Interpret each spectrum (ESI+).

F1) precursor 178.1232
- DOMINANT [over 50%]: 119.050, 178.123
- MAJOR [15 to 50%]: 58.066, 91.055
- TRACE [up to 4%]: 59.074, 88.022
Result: Ion formula C11H16NO+; adduct and structure open. Estimated probability 1.00. Retention time: 309 s.
Peaks: 178.123 = C11H16NO+ precursor; 119.050 = C8H7O+; 91.055 = C7H7+; 58.066 = C3H8N+
Structure candidates for C11H16NO [M]+, most likely first: (3-formylphenyl)methyl-trimethylazanium, C[N+](C)(C)Cc1cccc(C=O)c1 (0.34); (2-formylphenyl)methyl-trimethylazanium, C[N+](C)(C)Cc1ccccc1C=O (0.27); trimethyl(phenacyl)azanium, C[N+](C)(C)CC(=O)c1ccccc1 (0.16); (4-formylphenyl)methyl-trimethylazanium, C[N+](C)(C)Cc1ccc(C=O)cc1 (0.04); other (0.19)

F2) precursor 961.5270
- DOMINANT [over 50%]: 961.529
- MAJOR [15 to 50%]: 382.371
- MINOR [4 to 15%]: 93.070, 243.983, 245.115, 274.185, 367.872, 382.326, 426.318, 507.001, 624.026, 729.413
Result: Unknown. Retention time: 299 s.

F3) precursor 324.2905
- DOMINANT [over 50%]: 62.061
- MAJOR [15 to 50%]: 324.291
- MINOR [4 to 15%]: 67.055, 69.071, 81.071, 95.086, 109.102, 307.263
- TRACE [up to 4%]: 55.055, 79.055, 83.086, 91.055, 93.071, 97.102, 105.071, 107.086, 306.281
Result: Lipid NAE 18:2 (C20H37NO2, [M+H]+); chains and positions are not fixed. Estimated probability 0.99. Retention time: 311 s.
Peaks: 324.291 = C20H38NO2+ precursor; 307.263 = C20H35O2+; 109.102 = C8H13+; 95.086 = C7H11+; 81.071 = C6H9+; 69.071 = C5H9+; 67.055 = C5H7+; 62.061 = C2H8NO+

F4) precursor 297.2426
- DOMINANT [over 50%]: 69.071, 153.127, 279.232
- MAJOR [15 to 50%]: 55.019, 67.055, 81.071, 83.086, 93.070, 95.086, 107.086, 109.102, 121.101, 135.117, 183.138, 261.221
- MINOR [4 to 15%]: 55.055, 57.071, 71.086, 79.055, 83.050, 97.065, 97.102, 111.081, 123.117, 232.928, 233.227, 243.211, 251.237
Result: Ion formula C18H33O3+; adduct and structure open. Estimated probability 1.00. Retention time: 303 s.
Peaks: 279.232 = C18H31O2+; 261.221 = C18H29O+; 251.237 = C17H31O+; 243.211 = C18H27+; 233.227 = C17H29+; 183.138 = C11H19O2+; 153.127 = C10H17O+; 135.117 = C10H15+; 123.117 = C9H15+; 121.101 = C9H13+; 111.081 = C7H11O+; 109.102 = C8H13+; 107.086 = C8H11+; 97.102 = C7H13+; 97.065 = C6H9O+; 95.086 = C7H11+; 93.070 = C7H9+; 83.086 = C6H11+; 83.050 = C5H7O+; 81.071 = C6H9+; 79.055 = C6H7+; 71.086 = C5H11+; 69.071 = C5H9+; 67.055 = C5H7+; 57.071 = C4H9+; 55.055 = C4H7+; 55.019 = C3H3O+

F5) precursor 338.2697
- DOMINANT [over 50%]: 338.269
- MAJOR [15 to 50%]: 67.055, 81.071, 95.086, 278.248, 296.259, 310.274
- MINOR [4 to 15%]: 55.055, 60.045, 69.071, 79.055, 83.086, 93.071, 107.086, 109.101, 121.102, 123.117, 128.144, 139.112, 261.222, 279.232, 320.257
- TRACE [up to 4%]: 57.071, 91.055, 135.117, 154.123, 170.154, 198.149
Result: Ion formula C20H36NO3+; adduct and structure open. Estimated probability 1.00. Retention time: 297 s.
Peaks: 338.269 = C20H36NO3+ precursor; 310.274 = C19H36NO2+; 296.259 = C18H34NO2+; 279.232 = C18H31O2+; 278.248 = C18H32NO+; 261.222 = C18H29O+; 198.149 = C11H20NO2+; 170.154 = C10H20NO+; 154.123 = C9H16NO+; 139.112 = C9H15O+; 135.117 = C10H15+; 128.144 = C8H18N+; 123.117 = C9H15+; 121.102 = C9H13+; 109.101 = C8H13+; 107.086 = C8H11+; 95.086 = C7H11+; 93.071 = C7H9+; 91.055 = C7H7+; 83.086 = C6H11+; 81.071 = C6H9+; 79.055 = C6H7+; 69.071 = C5H9+; 67.055 = C5H7+; 60.045 = C2H6NO+; 57.071 = C4H9+; 55.055 = C4H7+

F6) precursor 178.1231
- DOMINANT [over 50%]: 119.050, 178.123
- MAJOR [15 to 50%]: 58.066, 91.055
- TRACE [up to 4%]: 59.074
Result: Ion formula C11H16NO+; adduct and structure open. Estimated probability 1.00. Retention time: 317 s.
Peaks: 178.123 = C11H16NO+ precursor; 119.050 = C8H7O+; 91.055 = C7H7+; 58.066 = C3H8N+
Structure candidates for C11H16NO [M]+, most likely first: (3-formylphenyl)methyl-trimethylazanium, C[N+](C)(C)Cc1cccc(C=O)c1 (0.34); (2-formylphenyl)methyl-trimethylazanium, C[N+](C)(C)Cc1ccccc1C=O (0.27); trimethyl(phenacyl)azanium, C[N+](C)(C)CC(=O)c1ccccc1 (0.16); (4-formylphenyl)methyl-trimethylazanium, C[N+](C)(C)Cc1ccc(C=O)cc1 (0.04); other (0.19)

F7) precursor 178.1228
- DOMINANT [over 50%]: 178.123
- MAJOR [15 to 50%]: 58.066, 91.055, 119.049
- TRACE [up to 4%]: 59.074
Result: Ion formula C11H16NO+; adduct and structure open. Estimated probability 1.00. Retention time: 296 s.
Peaks: 178.123 = C11H16NO+ precursor; 119.049 = C8H7O+; 91.055 = C7H7+; 58.066 = C3H8N+
Structure candidates for C11H16NO [M]+, most likely first: (3-formylphenyl)methyl-trimethylazanium, C[N+](C)(C)Cc1cccc(C=O)c1 (0.34); (2-formylphenyl)methyl-trimethylazanium, C[N+](C)(C)Cc1ccccc1C=O (0.27); trimethyl(phenacyl)azanium, C[N+](C)(C)CC(=O)c1ccccc1 (0.16); (4-formylphenyl)methyl-trimethylazanium, C[N+](C)(C)Cc1ccc(C=O)cc1 (0.04); other (0.19)

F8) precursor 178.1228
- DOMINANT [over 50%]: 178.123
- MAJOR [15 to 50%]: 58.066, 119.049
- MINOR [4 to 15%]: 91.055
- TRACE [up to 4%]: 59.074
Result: Ion formula C11H16NO+; adduct and structure open. Estimated probability 1.00. Retention time: 304 s.
Peaks: 178.123 = C11H16NO+ precursor; 119.049 = C8H7O+; 91.055 = C7H7+; 58.066 = C3H8N+
Structure candidates for C11H16NO [M]+, most likely first: (3-formylphenyl)methyl-trimethylazanium, C[N+](C)(C)Cc1cccc(C=O)c1 (0.34); (2-formylphenyl)methyl-trimethylazanium, C[N+](C)(C)Cc1ccccc1C=O (0.27); trimethyl(phenacyl)azanium, C[N+](C)(C)CC(=O)c1ccccc1 (0.16); (4-formylphenyl)methyl-trimethylazanium, C[N+](C)(C)Cc1ccc(C=O)cc1 (0.04); other (0.19)

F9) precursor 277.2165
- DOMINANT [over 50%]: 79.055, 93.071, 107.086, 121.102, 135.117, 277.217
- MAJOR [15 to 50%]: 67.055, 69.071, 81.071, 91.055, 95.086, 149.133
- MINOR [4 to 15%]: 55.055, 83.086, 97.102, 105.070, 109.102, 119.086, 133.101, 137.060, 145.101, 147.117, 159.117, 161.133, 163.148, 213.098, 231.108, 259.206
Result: Ion formula C18H29O2+; adduct and structure open. Estimated probability 1.00. Retention time: 297 s.
Peaks: 277.217 = C18H29O2+ precursor; 259.206 = C18H27O+; 163.148 = C12H19+; 161.133 = C12H17+; 159.117 = C12H15+; 149.133 = C11H17+; 147.117 = C11H15+; 145.101 = C11H13+; 137.060 = C8H9O2+; 135.117 = C10H15+; 133.101 = C10H13+; 121.102 = C9H13+; 119.086 = C9H11+; 109.102 = C8H13+; 107.086 = C8H11+; 105.070 = C8H9+; 97.102 = C7H13+; 95.086 = C7H11+; 93.071 = C7H9+; 91.055 = C7H7+; 83.086 = C6H11+; 81.071 = C6H9+; 79.055 = C6H7+; 69.071 = C5H9+; 67.055 = C5H7+; 55.055 = C4H7+

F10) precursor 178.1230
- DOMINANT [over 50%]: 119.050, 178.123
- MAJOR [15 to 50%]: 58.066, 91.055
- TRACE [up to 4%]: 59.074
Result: Ion formula C11H16NO+; adduct and structure open. Likely class: Benzene and substituted derivatives. Estimated probability 1.00. Retention time: 315 s.
Peaks: 178.123 = C11H16NO+ precursor; 119.050 = C8H7O+; 91.055 = C7H7+; 58.066 = C3H8N+
Structure candidates for C11H16NO [M]+, most likely first: (3-formylphenyl)methyl-trimethylazanium, C[N+](C)(C)Cc1cccc(C=O)c1 (0.34); (2-formylphenyl)methyl-trimethylazanium, C[N+](C)(C)Cc1ccccc1C=O (0.27); trimethyl(phenacyl)azanium, C[N+](C)(C)CC(=O)c1ccccc1 (0.16); (4-formylphenyl)methyl-trimethylazanium, C[N+](C)(C)Cc1ccc(C=O)cc1 (0.04); other (0.19)

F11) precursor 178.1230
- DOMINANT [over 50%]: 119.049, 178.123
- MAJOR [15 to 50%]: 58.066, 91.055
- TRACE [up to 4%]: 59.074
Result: Ion formula C11H16NO+; adduct and structure open. Estimated probability 1.00. Retention time: 322 s.
Peaks: 178.123 = C11H16NO+ precursor; 119.049 = C8H7O+; 91.055 = C7H7+; 58.066 = C3H8N+
Structure candidates for C11H16NO [M]+, most likely first: (3-formylphenyl)methyl-trimethylazanium, C[N+](C)(C)Cc1cccc(C=O)c1 (0.34); (2-formylphenyl)methyl-trimethylazanium, C[N+](C)(C)Cc1ccccc1C=O (0.27); trimethyl(phenacyl)azanium, C[N+](C)(C)CC(=O)c1ccccc1 (0.16); (4-formylphenyl)methyl-trimethylazanium, C[N+](C)(C)Cc1ccc(C=O)cc1 (0.04); other (0.19)

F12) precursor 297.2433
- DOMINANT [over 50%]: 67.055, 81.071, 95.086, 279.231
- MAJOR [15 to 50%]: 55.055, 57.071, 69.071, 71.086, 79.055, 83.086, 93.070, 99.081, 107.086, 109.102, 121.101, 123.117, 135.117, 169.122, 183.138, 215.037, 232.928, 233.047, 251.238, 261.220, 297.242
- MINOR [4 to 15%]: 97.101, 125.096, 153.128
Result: Ion formula C18H33O3+; adduct and structure open. Estimated probability 1.00. Retention time: 299 s.
Peaks: 297.242 = C18H33O3+ precursor; 279.231 = C18H31O2+; 261.220 = C18H29O+; 251.238 = C17H31O+; 183.138 = C11H19O2+; 169.122 = C10H17O2+; 153.128 = C10H17O+; 135.117 = C10H15+; 125.096 = C8H13O+; 123.117 = C9H15+; 121.101 = C9H13+; 109.102 = C8H13+; 107.086 = C8H11+; 99.081 = C6H11O+; 97.101 = C7H13+; 95.086 = C7H11+; 93.070 = C7H9+; 83.086 = C6H11+; 81.071 = C6H9+; 79.055 = C6H7+; 71.086 = C5H11+; 69.071 = C5H9+; 67.055 = C5H7+; 57.071 = C4H9+; 55.055 = C4H7+

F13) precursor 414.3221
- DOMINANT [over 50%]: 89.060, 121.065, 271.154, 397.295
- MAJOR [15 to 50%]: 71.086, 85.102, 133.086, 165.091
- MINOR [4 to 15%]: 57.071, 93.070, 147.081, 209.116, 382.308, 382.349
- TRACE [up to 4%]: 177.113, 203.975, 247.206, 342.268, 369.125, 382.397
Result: Ion formula C23H44NO5+; adduct and structure open. Estimated probability 1.00. Retention time: 311 s.
Peaks: 397.295 = C23H41O5+; 271.154 = C14H23O5+; 209.116 = C12H17O3+; 165.091 = C10H13O2+; 147.081 = C10H11O+; 121.065 = C8H9O+; 93.070 = C7H9+; 85.102 = C6H13+; 71.086 = C5H11+; 57.071 = C4H9+

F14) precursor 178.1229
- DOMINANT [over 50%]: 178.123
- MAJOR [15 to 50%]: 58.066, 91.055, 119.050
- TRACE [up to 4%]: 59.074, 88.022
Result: Ion formula C11H16NO+; adduct and structure open. Estimated probability 1.00. Retention time: 320 s.
Peaks: 178.123 = C11H16NO+ precursor; 119.050 = C8H7O+; 91.055 = C7H7+; 58.066 = C3H8N+
Structure candidates for C11H16NO [M]+, most likely first: (3-formylphenyl)methyl-trimethylazanium, C[N+](C)(C)Cc1cccc(C=O)c1 (0.34); (2-formylphenyl)methyl-trimethylazanium, C[N+](C)(C)Cc1ccccc1C=O (0.27); trimethyl(phenacyl)azanium, C[N+](C)(C)CC(=O)c1ccccc1 (0.16); (4-formylphenyl)methyl-trimethylazanium, C[N+](C)(C)Cc1ccc(C=O)cc1 (0.04); other (0.19)

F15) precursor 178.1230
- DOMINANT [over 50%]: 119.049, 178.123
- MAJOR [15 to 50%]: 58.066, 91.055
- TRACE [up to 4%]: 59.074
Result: Ion formula C11H16NO+; adduct and structure open. Likely class: Benzene and substituted derivatives. Estimated probability 1.00. Retention time: 312 s.
Peaks: 178.123 = C11H16NO+ precursor; 119.049 = C8H7O+; 91.055 = C7H7+; 58.066 = C3H8N+
Structure candidates for C11H16NO [M]+, most likely first: (3-formylphenyl)methyl-trimethylazanium, C[N+](C)(C)Cc1cccc(C=O)c1 (0.34); (2-formylphenyl)methyl-trimethylazanium, C[N+](C)(C)Cc1ccccc1C=O (0.27); trimethyl(phenacyl)azanium, C[N+](C)(C)CC(=O)c1ccccc1 (0.16); (4-formylphenyl)methyl-trimethylazanium, C[N+](C)(C)Cc1ccc(C=O)cc1 (0.04); other (0.19)

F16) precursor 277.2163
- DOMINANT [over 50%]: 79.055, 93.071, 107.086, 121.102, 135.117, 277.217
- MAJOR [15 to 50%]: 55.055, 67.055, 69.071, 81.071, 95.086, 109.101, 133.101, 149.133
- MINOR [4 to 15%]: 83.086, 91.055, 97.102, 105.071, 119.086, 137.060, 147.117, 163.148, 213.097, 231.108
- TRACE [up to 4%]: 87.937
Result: Ion formula C18H29O2+; adduct and structure open. Estimated probability 1.00. Retention time: 299 s.
Peaks: 277.217 = C18H29O2+ precursor; 163.148 = C12H19+; 149.133 = C11H17+; 147.117 = C11H15+; 137.060 = C8H9O2+; 135.117 = C10H15+; 133.101 = C10H13+; 121.102 = C9H13+; 119.086 = C9H11+; 109.101 = C8H13+; 107.086 = C8H11+; 105.071 = C8H9+; 97.102 = C7H13+; 95.086 = C7H11+; 93.071 = C7H9+; 91.055 = C7H7+; 83.086 = C6H11+; 81.071 = C6H9+; 79.055 = C6H7+; 69.071 = C5H9+; 67.055 = C5H7+; 55.055 = C4H7+

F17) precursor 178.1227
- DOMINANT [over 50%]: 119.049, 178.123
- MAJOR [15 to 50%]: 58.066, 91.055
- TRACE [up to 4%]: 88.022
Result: Ion formula C11H16NO+; adduct and structure open. Likely class: Benzene and substituted derivatives. Estimated probability 1.00. Retention time: 306 s.
Peaks: 178.123 = C11H16NO+ precursor; 119.049 = C8H7O+; 91.055 = C7H7+; 58.066 = C3H8N+
Structure candidates for C11H16NO [M]+, most likely first: (3-formylphenyl)methyl-trimethylazanium, C[N+](C)(C)Cc1cccc(C=O)c1 (0.34); (2-formylphenyl)methyl-trimethylazanium, C[N+](C)(C)Cc1ccccc1C=O (0.27); trimethyl(phenacyl)azanium, C[N+](C)(C)CC(=O)c1ccccc1 (0.16); (4-formylphenyl)methyl-trimethylazanium, C[N+](C)(C)Cc1ccc(C=O)cc1 (0.04); other (0.19)

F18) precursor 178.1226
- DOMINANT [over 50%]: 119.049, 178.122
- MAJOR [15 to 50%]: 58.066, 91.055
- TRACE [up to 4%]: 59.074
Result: Ion formula C11H16NO+; adduct and structure open. Estimated probability 1.00. Retention time: 302 s.
Peaks: 178.122 = C11H16NO+ precursor; 119.049 = C8H7O+; 91.055 = C7H7+; 58.066 = C3H8N+
Structure candidates for C11H16NO [M]+, most likely first: (3-formylphenyl)methyl-trimethylazanium, C[N+](C)(C)Cc1cccc(C=O)c1 (0.34); (2-formylphenyl)methyl-trimethylazanium, C[N+](C)(C)Cc1ccccc1C=O (0.27); trimethyl(phenacyl)azanium, C[N+](C)(C)CC(=O)c1ccccc1 (0.16); (4-formylphenyl)methyl-trimethylazanium, C[N+](C)(C)Cc1ccc(C=O)cc1 (0.04); other (0.19)

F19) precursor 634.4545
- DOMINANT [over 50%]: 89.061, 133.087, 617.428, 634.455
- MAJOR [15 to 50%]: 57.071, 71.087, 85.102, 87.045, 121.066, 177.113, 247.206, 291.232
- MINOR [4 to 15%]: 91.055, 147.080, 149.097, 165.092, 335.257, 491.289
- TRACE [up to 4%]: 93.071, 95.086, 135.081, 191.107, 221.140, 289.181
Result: [M+NH4]+, C33H60O10, CCCCCCCCCc1ccc(OCCOCCOCCOCCOCCOCCOCCOCCOCCO)cc1, Nonoxynol-9 [level 2]. Retention time: 310 s.
Peaks: 634.455 = C33H64NO10+ precursor; 617.428 = C33H61O10+; 491.289 = C24H43O10+ (piece *c1ccc(OCCOCCOCCOCCOCCOCCOCCOCCOCCO)cc1); 335.257 = C21H35O3+ (piece *CCOCCOCCOc1ccc(CCCCCCCCC)cc1); 291.232 = C19H31O2+ (piece *CCOCCOc1ccc(CCCCCCCCC)cc1); 247.206 = C17H27O+ (piece *CCOc1ccc(CCCCCCCCC)cc1); 221.140 = C10H21O5+ (piece *CCOCCOCCOCCOCCO); 191.107 = C12H15O2+; 177.113 = C8H17O4+ (piece *CCOCCOCCOCCO); 165.092 = C10H13O2+; 149.097 = C10H13O+; 147.080 = C10H11O+; 135.081 = C9H11O+; 133.087 = C6H13O3+ (piece *CCOCCOCCO); 121.066 = C8H9O+; 93.071 = C7H9+; 91.055 = C7H7+ benzyl/tropylium; 89.061 = C4H9O2+ (piece *CCOCCO); 87.045 = C4H7O2+; 85.102 = C6H13+ (piece *CCCCCC); 71.087 = C5H11+ (piece *CCCCC); 57.071 = C4H9+ (piece *CCCC)

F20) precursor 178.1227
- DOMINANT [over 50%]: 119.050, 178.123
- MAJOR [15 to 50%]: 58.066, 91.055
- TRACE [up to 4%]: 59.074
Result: Ion formula C11H16NO+; adduct and structure open. Likely class: Benzene and substituted derivatives. Estimated probability 1.00. Retention time: 299 s.
Peaks: 178.123 = C11H16NO+ precursor; 119.050 = C8H7O+; 91.055 = C7H7+; 58.066 = C3H8N+
Structure candidates for C11H16NO [M]+, most likely first: (3-formylphenyl)methyl-trimethylazanium, C[N+](C)(C)Cc1cccc(C=O)c1 (0.34); (2-formylphenyl)methyl-trimethylazanium, C[N+](C)(C)Cc1ccccc1C=O (0.27); trimethyl(phenacyl)azanium, C[N+](C)(C)CC(=O)c1ccccc1 (0.16); (4-formylphenyl)methyl-trimethylazanium, C[N+](C)(C)Cc1ccc(C=O)cc1 (0.04); other (0.19)

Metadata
Source: Ichnocarpus frutescens
MS platform: Q Exactive
Study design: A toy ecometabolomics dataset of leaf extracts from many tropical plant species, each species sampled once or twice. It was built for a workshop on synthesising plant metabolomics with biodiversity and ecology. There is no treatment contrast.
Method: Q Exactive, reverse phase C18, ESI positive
Material: leaves
Extract: ethyl acetate (100%)
Project: sdiv ecometabolomics toydataset
Tags: ecometabolomics
